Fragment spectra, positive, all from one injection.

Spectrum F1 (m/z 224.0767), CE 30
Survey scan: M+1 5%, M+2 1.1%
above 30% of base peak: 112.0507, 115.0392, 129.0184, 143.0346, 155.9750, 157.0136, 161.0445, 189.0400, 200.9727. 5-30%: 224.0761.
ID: Ion C7H14NO7+, likely [M+NH4]+ of C7H10O7; structure open. (p = 0.96). Elutes at 2.1 min.
Chance of each structure for C7H10O7 [M+NH4]+: 1-methoxypropane-1,2,3-tricarboxylic acid, COC(C(=O)O)C(CC(=O)O)C(=O)O (7%); 2-hydroxy-2-(2-methoxy-2-oxoethyl)butanedioic acid, COC(=O)CC(O)(CC(=O)O)C(=O)O (5%); not listed (88%)
Peaks: 115.0392 C5H7O3+; 129.0184 C5H5O4+; 143.0346 C6H7O4+; 157.0136 C6H5O5+; 161.0445 C6H9O5+; 189.0400 C7H9O6+; 224.0761 precursor

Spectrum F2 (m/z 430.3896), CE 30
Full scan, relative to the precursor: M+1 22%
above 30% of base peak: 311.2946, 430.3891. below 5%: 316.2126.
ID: The ion is C25H52NO4+. (p = 0.97). Elutes at 2.1 min.
Peaks: 311.2946 C20H39O2+; 430.3891 precursor

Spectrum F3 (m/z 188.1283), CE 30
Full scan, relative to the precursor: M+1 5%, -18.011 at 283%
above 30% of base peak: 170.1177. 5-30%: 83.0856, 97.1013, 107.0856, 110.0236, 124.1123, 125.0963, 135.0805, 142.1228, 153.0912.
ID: Ion C9H18NO3+, likely [M+H]+ of C9H17NO3; structure open. Class: Fatty Acyls. (p = 0.98). Elutes at 2.1 min.
Chance of each structure for C9H17NO3 [M+H]+: 9-amino-9-oxononanoic acid, NC(=O)CCCCCCCC(=O)O (35%); 8-amino-7-oxononanoic acid, CC(N)C(=O)CCCCCC(=O)O (7%); 8-amino-2-methyl-8-oxooctanoic acid, CC(CCCCCC(N)=O)C(=O)O (5%); not listed (53%)
Peaks: 83.0856 C6H11+; 97.1013 C7H13+; 107.0856 C8H11+; 124.1123 C8H14N+; 125.0963 C8H13O+; 135.0805 C9H11O+; 142.1228 C8H16NO+; 153.0912 C9H13O2+; 170.1177 C9H16NO2+

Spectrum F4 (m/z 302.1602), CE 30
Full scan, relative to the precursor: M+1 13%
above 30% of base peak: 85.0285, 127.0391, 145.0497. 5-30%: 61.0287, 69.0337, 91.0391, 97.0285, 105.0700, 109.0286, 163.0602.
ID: Neutral formula C14H20O6 ([M+NH4]+); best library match Phenylethyl 2-Glucoside, SMILES c1ccc(CCOC2OC(CO)C(O)C(O)C2O)cc1. Stereochemistry is not determined. Belongs to Organic oxygen compounds / Organooxygen compounds. Elutes at 2.1 min.
Peaks: 61.0287 C2H5O2+; 69.0337 C4H5O+; 85.0285 C4H5O2+; 91.0391 C3H7O3+; 97.0285 C5H5O2+; 105.0700 C8H9+; 109.0286 C6H5O2+; 127.0391 C6H7O3+; 145.0497 C6H9O4+; 163.0602 C6H11O5+

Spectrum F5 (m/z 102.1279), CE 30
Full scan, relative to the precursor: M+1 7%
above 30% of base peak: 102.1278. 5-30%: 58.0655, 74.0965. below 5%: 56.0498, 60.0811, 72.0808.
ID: Ion C6H16N+, likely [M+H]+ of C6H15N; structure open. Class: Organonitrogen compounds. (p = 0.92). Elutes at 2.1 min.
Chance of each structure for C6H15N [M+H]+: Triethylamine, CCN(CC)CC (45%); not listed (55%)
Peaks: 58.0655 C3H8N+; 60.0811 C3H10N+; 72.0808 C4H10N+; 74.0965 C4H12N+; 102.1278 precursor

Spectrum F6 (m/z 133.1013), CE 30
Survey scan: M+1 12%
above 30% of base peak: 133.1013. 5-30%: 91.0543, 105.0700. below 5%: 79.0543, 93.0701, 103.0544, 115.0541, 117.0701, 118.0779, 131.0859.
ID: The ion is C10H13+. Class: Benzene and substituted derivatives. (p = 1.00). Elutes at 2.1 min.
Peaks: 79.0543 C6H7+; 91.0543 C7H7+; 93.0701 C7H9+; 103.0544 C8H7+; 105.0700 C8H9+; 117.0701 C9H9+; 118.0779 C9H10+•; 133.1013 precursor

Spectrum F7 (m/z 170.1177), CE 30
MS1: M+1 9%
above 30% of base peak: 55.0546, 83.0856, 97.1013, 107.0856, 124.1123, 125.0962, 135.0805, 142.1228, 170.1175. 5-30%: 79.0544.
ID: The ion is C9H16NO2+. (p = 1.00). Elutes at 2.1 min.
Peaks: 55.0546 C4H7+; 79.0544 C6H7+; 83.0856 C6H11+; 97.1013 C7H13+; 107.0856 C8H11+; 124.1123 C8H14N+; 125.0962 C8H13O+; 135.0805 C9H11O+; 142.1228 C8H16NO+; 170.1175 precursor

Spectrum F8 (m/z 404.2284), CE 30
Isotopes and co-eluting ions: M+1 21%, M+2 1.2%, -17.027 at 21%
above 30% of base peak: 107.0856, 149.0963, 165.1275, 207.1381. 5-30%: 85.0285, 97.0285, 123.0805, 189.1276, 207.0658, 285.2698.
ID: Ion C19H34NO8+, likely [M+NH4]+ of C19H30O8; structure open. (p = 0.99). Elutes at 2.1 min.
Peaks: 85.0285 C4H5O2+; 97.0285 C5H5O2+; 107.0856 C8H11+; 123.0805 C8H11O+; 149.0963 C10H13O+; 165.1275 C11H17O+; 189.1276 C13H17O+; 207.0658 C11H11O4+; 207.1381 C13H19O2+

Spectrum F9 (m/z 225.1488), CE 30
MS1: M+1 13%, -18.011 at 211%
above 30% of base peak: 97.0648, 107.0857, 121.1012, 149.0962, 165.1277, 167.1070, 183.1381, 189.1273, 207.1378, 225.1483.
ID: The ion is C13H21O3+. (p = 1.00). Elutes at 2.1 min.
Peaks: 97.0648 C6H9O+; 107.0857 C8H11+; 121.1012 C9H13+; 149.0962 C10H13O+; 165.1277 C11H17O+; 167.1070 C10H15O2+; 183.1381 C11H19O2+; 189.1273 C13H17O+; 207.1378 C13H19O2+; 225.1483 precursor

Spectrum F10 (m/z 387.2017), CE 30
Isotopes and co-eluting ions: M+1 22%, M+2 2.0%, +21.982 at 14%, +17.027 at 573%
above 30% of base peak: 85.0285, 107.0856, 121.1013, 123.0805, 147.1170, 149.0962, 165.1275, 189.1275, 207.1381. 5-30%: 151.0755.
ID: The ion is C19H31O8+. (p = 1.00). Elutes at 2.2 min.
Peaks: 85.0285 C4H5O2+; 107.0856 C8H11+; 121.1013 C9H13+; 123.0805 C8H11O+; 147.1170 C11H15+; 149.0962 C10H13O+; 151.0755 C9H11O2+; 165.1275 C11H17O+; 189.1275 C13H17O+; 207.1381 C13H19O2+

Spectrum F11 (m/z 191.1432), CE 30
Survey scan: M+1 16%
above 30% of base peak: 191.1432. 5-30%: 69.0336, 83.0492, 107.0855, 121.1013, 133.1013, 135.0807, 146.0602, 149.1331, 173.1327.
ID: The ion is C13H19O+. (p = 1.00). Elutes at 2.2 min.
Peaks: 69.0336 C4H5O+; 83.0492 C5H7O+; 107.0855 C8H11+; 121.1013 C9H13+; 133.1013 C10H13+; 135.0807 C9H11O+; 149.1331 C11H17+; 173.1327 C13H17+; 191.1432 precursor

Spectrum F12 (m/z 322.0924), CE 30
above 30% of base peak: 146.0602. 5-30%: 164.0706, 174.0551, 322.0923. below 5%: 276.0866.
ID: The ion is C15H16NO7+. (p = 1.00). Elutes at 2.2 min.
Chance of each structure: O=C1OC2C(O)COC2(O)C1(O)Cc1c[nH]c2cccc(O)c12 as [M+H]+ (in silico) (8%); O=C(OC1=C(CO)N=C2C=CC=CC21)C1OC(O)(CO)C(O)C1O as [M+H-H2O]+ (3%); not listed (89%)
Peaks: 146.0602 C9H8NO+; 164.0706 C9H10NO2+; 174.0551 C10H8NO2+; 276.0866 C14H14NO5+; 322.0923 precursor

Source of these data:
Organism: Arabidopsis thaliana
Instrument: Thermo Q Exactive HF hybrid Orbitrap
Run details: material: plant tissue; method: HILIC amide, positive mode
Title: Arabidopsis Nit1 knockout metabolomics
